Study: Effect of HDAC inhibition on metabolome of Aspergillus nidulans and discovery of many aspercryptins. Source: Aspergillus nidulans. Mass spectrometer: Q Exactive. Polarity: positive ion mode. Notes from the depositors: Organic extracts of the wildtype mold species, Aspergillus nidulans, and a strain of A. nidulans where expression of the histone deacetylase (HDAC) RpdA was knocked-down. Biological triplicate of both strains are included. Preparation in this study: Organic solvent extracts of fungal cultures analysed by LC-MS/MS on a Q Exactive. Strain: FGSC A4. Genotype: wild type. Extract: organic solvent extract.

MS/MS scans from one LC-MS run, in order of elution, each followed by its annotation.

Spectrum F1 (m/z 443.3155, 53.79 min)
# vs, > 70 %
69.071 [C5H9+]
# s, 30–70 %
83.086 [C6H11+]	100.112	407.294 [C28H39O2+]	425.305 [C28H41O3+]
# m, 10–30 %
57.071 [C4H9+]	59.061	81.070 [C6H9+]	95.086 [C7H11+]	109.101 [C8H13+]	123.117 [C9H15+]	125.133 [C9H17+]	133.101 [C10H13+]	193.122 [C12H17O2+]	283.169 [C19H23O2+]	301.180 [C19H25O3+]	315.232	336.131	337.139	364.162	379.299	443.310
Annotation?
Ion formula C28H43O4+; adduct and structure open.

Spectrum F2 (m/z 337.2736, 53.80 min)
# vs, > 70 %
89.060	151.096
# s, 30–70 %
133.086	337.273 [precursor]
# m, 10–30 %
57.071 [C4H9+]	59.061	69.071 [C5H9+]	71.086 [C5H11+]	81.070 [C6H9+]	83.086 [C6H11+]	85.102 [C6H13+]	95.086 [C7H11+]	109.101 [C8H13+]	111.117 [C8H15+]	319.284
# w, ≤ 10 %
67.055 [C5H7+]	97.102 [C7H13+]	107.071 [C4H11O3+]	121.101 [C9H13+]	123.117 [C9H15+]	152.100	263.237 [C18H31O+]
What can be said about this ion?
Ion formula C21H37O3+; adduct and structure open.

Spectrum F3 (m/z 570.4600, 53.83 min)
# vs, > 70 %
89.060 [C4H9O2+]	133.086 [C6H13O3+]
# s, 30–70 %
177.112 [C8H17O4+]
# m, 10–30 %
371.228 [C16H35O9+]
# w, ≤ 10 %
59.050 [C3H7O+]	71.086	73.029	85.102	87.045 [C4H7O2+]	103.076	107.071	117.091 [C6H13O2+]	221.138 [C10H21O5+]	239.149	283.175 [C12H27O7+]	327.201
Identity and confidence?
C29H64NO9+; most likely C29H60O9 as [M+NH4]+. No structure assigned. Class: Organooxygen compounds.
Candidates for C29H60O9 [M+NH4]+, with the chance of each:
0.26 CCCCCCCCCCCC(C)OCCOCCOCCOCCOCCOCCOCCOCCO
0.14 CCCCCCCCCCCCCOCCOCCOCCOCCOCCOCCOCCOCCO
0.04 CCCCCCCCCCC(CC)OCCOCCOCCOCCOCCOCCOCCOCCO (in silico)
0.03 CCCCCCC(CCCCCC)OCCOCCOCCOCCOCCOCCOCCOCCO (in silico)
0.53 not listed

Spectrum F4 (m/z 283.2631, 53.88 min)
# vs, > 70 %
247.242 [C18H31+]	283.263 [precursor]
# s, 30–70 %
57.071 [C4H9+]	69.071 [C5H9+]	71.086 [C5H11+]	81.070 [C6H9+]	83.086 [C6H11+]	85.102 [C6H13+]	95.086 [C7H11+]	97.102 [C7H13+]	109.101 [C8H13+]	121.101 [C9H13+]	135.117 [C10H15+]	149.132 [C11H17+]	163.148	242.248	265.253 [C18H33O+]
# m, 10–30 %
111.117 [C8H15+]	123.117 [C9H15+]	125.096 [C8H13O+]	153.127 [C10H17O+]	177.164
What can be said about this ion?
Ion formula C18H35O2+; adduct and structure open.

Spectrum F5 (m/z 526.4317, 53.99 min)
# vs, > 70 %
89.060	133.086
# s, 30–70 %
327.201 [C14H31O8+]
# m, 10–30 %
177.112
# w, ≤ 10 %
59.050	71.086 [C5H11+]	73.029	85.102 [C6H13+]	87.045	221.138	239.149 [C10H23O6+]	283.175
Annotation?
C27H60NO8+; most likely C27H56O8 as [M+NH4]+. No structure assigned. Class: Organooxygen compounds.
Candidates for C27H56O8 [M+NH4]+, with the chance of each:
0.19 CCCCCCCCCCCCCOCCOCCOCCOCCOCCOCCOCCO
0.10 CCCCCCCCCCCC(C)OCCOCCOCCOCCOCCOCCOCCO (in silico)
0.71 not listed

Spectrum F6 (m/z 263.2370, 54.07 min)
# vs, > 70 %
263.237 [precursor]
# s, 30–70 %
245.226 [C18H29+]
# m, 10–30 %
67.055 [C5H7+]	81.070 [C6H9+]	95.086 [C7H11+]	109.101 [C8H13+]	121.101 [C9H13+]	123.117 [C9H15+]	133.101 [C10H13+]	149.132 [C11H17+]	161.132 [C12H17+]	163.148 [C12H19+]	165.164 [C12H21+]
# w, ≤ 10 %
83.086 [C6H11+]	107.086 [C8H11+]	135.117 [C10H15+]	137.132 [C10H17+]	147.117 [C11H15+]	151.148 [C11H19+]	175.148 [C13H19+]	179.179 [C13H23+]	223.064
Annotation?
Ion formula C18H31O+; adduct and structure open. Class: Fatty Acyls. Possibly formed in the source.

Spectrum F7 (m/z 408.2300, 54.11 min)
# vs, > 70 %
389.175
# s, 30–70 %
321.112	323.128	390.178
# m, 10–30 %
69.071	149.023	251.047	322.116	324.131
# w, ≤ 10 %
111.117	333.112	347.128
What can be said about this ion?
Unknown.

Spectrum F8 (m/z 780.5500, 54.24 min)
# vs, > 70 %
146.982 [C2H5NaO4P+]	184.073
# s, 30–70 %
597.485
# m, 10–30 %
86.097 [C5H12N+]	201.112 [C10H17O4+]	325.274 [C20H37O3+]	575.504	721.477 [C39H71NaO8P+]
# w, ≤ 10 %
89.060	133.086	185.077	305.247	596.473	598.489	780.556 [precursor]
Best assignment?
Ion formula C42H80NNaO8P+; adduct and structure open. Class: Glycerophospholipids.

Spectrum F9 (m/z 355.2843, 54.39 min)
# vs, > 70 %
245.226 [C18H29+]	263.237 [C18H31O+]
# s, 30–70 %
81.070 [C6H9+]	95.086 [C7H11+]	109.101 [C8H13+]	249.185	337.273 [C21H37O3+]
# m, 10–30 %
67.055	83.086 [C6H11+]	95.016	97.102 [C7H13+]	121.101 [C9H13+]	123.117 [C9H15+]	131.089	135.117 [C10H15+]	137.132 [C10H17+]	147.117 [C11H15+]	149.132 [C11H17+]	161.132 [C12H17+]	163.148 [C12H19+]	175.148 [C13H19+]	313.292
Which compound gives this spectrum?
C21H38O4, [M+H]+: MG 18:2 or an isomer (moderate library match). The chain is known only by its carbons and double bonds.

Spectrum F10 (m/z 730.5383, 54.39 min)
# vs, > 70 %
184.073 [C5H15NO4P+]	575.503 [C37H67O4+]
# s, 30–70 %
589.520 [C38H69O4+]
# m, 10–30 %
81.070 [C6H9+]	576.506
# w, ≤ 10 %
58.066 [C3H8N+]	60.045 [C2H6NO+]	71.086 [C5H11+]	83.086 [C6H11+]	85.102 [C6H13+]	89.060	95.086 [C7H11+]	109.101 [C8H13+]	123.117 [C9H15+]	239.237 [C16H31O+]	263.237 [C18H31O+]	303.232	310.310 [C20H40NO+]	311.314	561.488 [C36H65O4+]	590.524	711.670
Identity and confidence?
Ion formula C40H77NO8P+; adduct and structure open. Class: Glycerophospholipids.

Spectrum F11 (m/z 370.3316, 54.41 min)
# vs, > 70 %
106.087 [C4H12NO2+]
# s, 30–70 %
88.076 [C4H10NO+]
# m, 10–30 %
309.279 [C20H37O2+]	370.331 [precursor]
# w, ≤ 10 %
91.058	285.010	352.321 [C22H42NO2+]	355.070
What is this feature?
C22H43NO3, [M+H]+: FA 18:1 amide of diethanolamine or an isomer (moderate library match). The chain is known only by its carbons and double bonds. Compound class: N-acyl amide.

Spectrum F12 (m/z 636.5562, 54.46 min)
# vs, > 70 %
337.273 [C21H37O3+]	339.289 [C21H39O3+]
# s, 30–70 %
601.520 [C39H69O4+]
# w, ≤ 10 %
59.050 [C3H7O+]	67.055	81.070 [C6H9+]	83.086 [C6H11+]	89.060	95.086 [C7H11+]	97.102	109.101 [C8H13+]	111.117	121.101	123.117	133.086	135.117 [C10H15+]	184.073	245.226	263.237 [C18H31O+]	265.252	338.277	340.292
What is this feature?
Fragments are those of a diacylglycerol. Mass fits DG 18:1_18:2, C39H70O5, as [M+NH4]+. Double-bond positions are not determined.

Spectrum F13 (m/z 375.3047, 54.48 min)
# vs, > 70 %
375.304 [precursor]
# m, 10–30 %
249.164 [C19H21+]	251.179 [C19H23+]
# w, ≤ 10 %
57.071 [C4H9+]	69.071 [C5H9+]	83.086 [C6H11+]	95.086 [C7H11+]	100.113	109.101 [C8H13+]	123.117 [C9H15+]	125.133 [C9H17+]	149.132 [C11H17+]	157.101 [C12H13+]	191.107	209.132 [C16H17+]	223.148 [C17H19+]	250.171 [C19H22+•]	277.195 [C21H25+]	305.226 [C23H29+]	315.232	316.235	335.125
Best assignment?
Ion formula C28H39+; adduct and structure open.

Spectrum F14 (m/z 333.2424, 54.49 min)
# vs, > 70 %
149.133 [C11H17+]	315.232 [C21H31O2+]
# s, 30–70 %
69.071 [C5H9+]	191.107 [C12H15O2+]	333.242 [precursor]
# m, 10–30 %
83.086 [C6H11+]	95.086 [C7H11+]	109.102 [C8H13+]	125.133 [C9H17+]	135.117 [C10H15+]	145.101 [C11H13+]	147.117 [C11H15+]	163.148 [C12H19+]	189.164 [C14H21+]	195.102 [C11H15O3+]	219.211 [C16H27+]	231.138 [C15H19O2+]	241.195 [C18H25+]	245.154 [C16H21O2+]	257.190 [C18H25O+]	259.206 [C18H27O+]	292.084
What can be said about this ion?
Ion formula C21H33O3+; adduct and structure open. Class: Prenol lipids.

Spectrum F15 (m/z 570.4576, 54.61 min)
# vs, > 70 %
89.060 [C4H9O2+]	133.086 [C6H13O3+]
# m, 10–30 %
59.050 [C3H7O+]	71.086 [C5H11+]	85.102 [C6H13+]	117.091 [C6H13O2+]	177.112 [C8H17O4+]
# w, ≤ 10 %
57.071 [C4H9+]	59.061	73.029	73.066 [C4H9O+]	83.086 [C6H11+]	87.045 [C4H7O2+]	97.102 [C7H13+]	107.071 [C4H11O3+]	111.117 [C8H15+]	221.139 [C10H21O5+]	271.263 [C17H35O2+]	283.175 [C12H27O7+]	315.289	371.228 [C16H35O9+]
Best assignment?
Level 3: related to the [M+NH4]+ ion of Polidocanol, CCCCCCCCCCCCOCCOCCOCCOCCOCCOCCOCCOCCOCCO, with -CH2O (-30.0106 Da). 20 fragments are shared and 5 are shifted. So [M+NH4]+ of C29H60O9. The formula is firmer than the structure.

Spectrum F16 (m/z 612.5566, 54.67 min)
# vs, > 70 %
313.273	339.289 [C21H39O3+]
# s, 30–70 %
577.518
# m, 10–30 %
307.263 [C20H35O2+]	314.277	338.277
# w, ≤ 10 %
59.050 [C3H7O+]	81.070 [C6H9+]	83.086 [C6H11+]	89.060	95.086 [C7H11+]	97.102 [C7H13+]	109.101 [C8H13+]	133.086	239.237 [C16H31O+]	265.252 [C18H33O+]	335.125	337.273	340.293	357.066	576.507	578.521
Annotation?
[M+NH4]+ of DG 16:0_18:1, C37H70O5 (rule-based lipid annotation).

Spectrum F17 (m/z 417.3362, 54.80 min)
# vs, > 70 %
399.326 [C27H43O2+]
# m, 10–30 %
69.071 [C5H9+]	125.133 [C9H17+]	155.010	381.315	417.336 [precursor]
# w, ≤ 10 %
57.071 [C4H9+]	59.061	74.097	81.070 [C6H9+]	83.086 [C6H11+]	95.086 [C7H11+]	109.102 [C8H13+]	121.101	133.101 [C10H13+]	239.179	255.174	257.190	263.237	273.185 [C18H25O2+]	275.201 [C18H27O2+]	400.329
Identity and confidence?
C27H45O3+; most likely C27H44O3 as [M+H]+. No structure assigned.
Candidates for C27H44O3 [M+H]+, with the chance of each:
0.09 CC(C)C(C)C=CC(C)C1CCC2C(CC3OC(=O)CC=CC3C)CC(O)CC12C
0.08 CC(C)C(C)C=CC(C)C1CCC2C3OC(=O)C4CC(O)CCC4(C)C3CCC12C
0.07 CC(C)C(C)C=CC(C)C1CCC2C1(C)CCC1C3CCC(O)CC34CCC12OO4 (in silico)
0.05 CC(C)CC=CC(C)C1CCC2C3CC(=O)C4CC(O)C(O)CC4(C)C3CCC12C
0.71 not listed

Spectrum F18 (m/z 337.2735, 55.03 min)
# vs, > 70 %
337.273 [precursor]
# s, 30–70 %
89.060	151.096
# m, 10–30 %
59.061	69.071 [C5H9+]	71.086 [C5H11+]	81.070 [C6H9+]	83.086 [C6H11+]	85.102 [C6H13+]	95.086 [C7H11+]	97.102 [C7H13+]	109.101 [C8H13+]	123.117 [C9H15+]	133.086	263.237 [C18H31O+]
# w, ≤ 10 %
57.071 [C4H9+]	67.055 [C5H7+]	111.117 [C8H15+]	121.101 [C9H13+]	135.117 [C10H15+]	137.132 [C10H17+]	299.061
Which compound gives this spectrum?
Ion formula C21H37O3+; adduct and structure open.

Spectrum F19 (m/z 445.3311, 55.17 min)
# vs, > 70 %
427.321 [C28H43O3+]
# s, 30–70 %
69.071 [C5H9+]	143.070 [C7H11O3+]	409.310 [C28H41O2+]
# m, 10–30 %
57.071 [C4H9+]	83.086 [C6H11+]	91.058	125.133 [C9H17+]	129.055 [C6H9O3+]	283.169	285.185 [C19H25O2+]	303.196 [C19H27O3+]	359.028	381.315 [C27H41O+]	411.310	428.324	445.333 [precursor]
# w, ≤ 10 %
81.070 [C6H9+]	95.086 [C7H11+]	135.117 [C10H15+]	167.055	385.310 [C26H41O2+]
Identity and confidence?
Ion formula C28H45O4+; adduct and structure open.

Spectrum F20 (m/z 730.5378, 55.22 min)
# vs, > 70 %
184.073 [C5H15NO4P+]
# s, 30–70 %
575.503 [C37H67O4+]
# m, 10–30 %
589.520 [C38H69O4+]
# w, ≤ 10 %
58.066	59.050	81.070	95.086 [C7H11+]	109.101	576.507
Annotation?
Ion formula C40H77NO8P+; adduct and structure open. Class: Glycerophospholipids.

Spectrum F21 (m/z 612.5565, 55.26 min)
# vs, > 70 %
313.273	339.289 [C21H39O3+]
# s, 30–70 %
577.518
# m, 10–30 %
307.263	314.277	338.277
# w, ≤ 10 %
59.050 [C3H7O+]	81.070 [C6H9+]	83.086 [C6H11+]	89.060	95.086 [C7H11+]	109.101 [C8H13+]	123.117 [C9H15+]	133.086	239.237 [C16H31O+]	265.252 [C18H33O+]	269.247	337.273	340.293	357.067	576.506	578.522
What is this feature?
Head-group and chain ions give diacylglycerol: DG 16:0_18:1, C37H70O5, [M+NH4]+. Double-bond positions are not determined.

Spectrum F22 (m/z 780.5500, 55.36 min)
# vs, > 70 %
146.982 [C2H5NaO4P+]	597.485
# s, 30–70 %
86.097 [C5H12N+]
# m, 10–30 %
184.073	575.503	598.489	721.477	780.551 [precursor]
# w, ≤ 10 %
305.247 [C20H33O2+]	465.237 [C23H39NaO6P+]	576.507	722.480
Annotation?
C42H80NNaO8P+; most likely C42H80NO8P as [M+Na]+. No structure assigned. Class: Glycerophospholipids.

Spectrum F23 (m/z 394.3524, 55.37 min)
# vs, > 70 %
89.060	195.123 [C8H19O5+]
# s, 30–70 %
133.086
# m, 10–30 %
57.071 [C4H9+]	71.086 [C5H11+]	85.102 [C6H13+]	107.071 [C4H11O3+]	151.096 [C6H15O4+]	177.112	377.326 [C21H45O5+]
# w, ≤ 10 %
69.071 [C5H9+]	83.086 [C6H11+]	95.086	97.102 [C7H13+]	109.101	149.023	155.010	199.112	271.263	359.294	375.305	376.308
What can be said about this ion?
C21H48NO5+; most likely C21H44O5 as [M+NH4]+. No structure assigned. Class: Organooxygen compounds.
Candidates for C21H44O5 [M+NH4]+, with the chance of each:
0.30 2-[2-[2-(2-tridecoxyethoxy)ethoxy]ethoxy]ethanol, CCCCCCCCCCCCCOCCOCCOCCOCCO
0.05 2-[2-[2-[2-(11-methyldodecoxy)ethoxy]ethoxy]ethoxy]ethanol, CC(C)CCCCCCCCCCOCCOCCOCCOCCO
0.65 not listed

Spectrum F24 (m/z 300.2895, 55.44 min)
# vs, > 70 %
272.295 [C17H38NO+]	300.289 [precursor]
# s, 30–70 %
282.279 [C18H36NO+]
# m, 10–30 %
83.086 [C6H11+]	95.086 [C7H11+]	253.253 [C17H33O+]
# w, ≤ 10 %
57.071	62.061	69.071 [C5H9+]	71.086 [C5H11+]	81.070 [C6H9+]	85.102	97.102 [C7H13+]	109.101 [C8H13+]	111.117 [C8H15+]	123.117 [C9H15+]	245.226	254.256	258.270	263.237	283.263 [C18H35O2+]
What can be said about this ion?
C18H38NO2+; most likely C18H37NO2 as [M+H]+. No structure assigned.

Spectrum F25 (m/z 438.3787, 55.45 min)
# vs, > 70 %
89.060	133.086
# s, 30–70 %
239.149 [C10H23O6+]
# m, 10–30 %
57.071 [C4H9+]	71.086 [C5H11+]	85.102 [C6H13+]	177.112	421.352
# w, ≤ 10 %
69.071 [C5H9+]	73.066 [C4H9O+]	81.070	83.086 [C6H11+]	95.086	97.102 [C7H13+]	107.071 [C4H11O3+]	111.081 [C7H11O+]	111.117 [C8H15+]	151.097 [C6H15O4+]	195.123 [C8H19O5+]	271.263	353.139	421.201
What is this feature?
C23H52NO6+; most likely C23H48O6 as [M+NH4]+. No structure assigned. Class: Organooxygen compounds.
Candidates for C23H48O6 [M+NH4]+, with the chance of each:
0.30 2-[2-[2-[2-(2-tridecoxyethoxy)ethoxy]ethoxy]ethoxy]ethanol, CCCCCCCCCCCCCOCCOCCOCCOCCOCCO
0.70 not listed
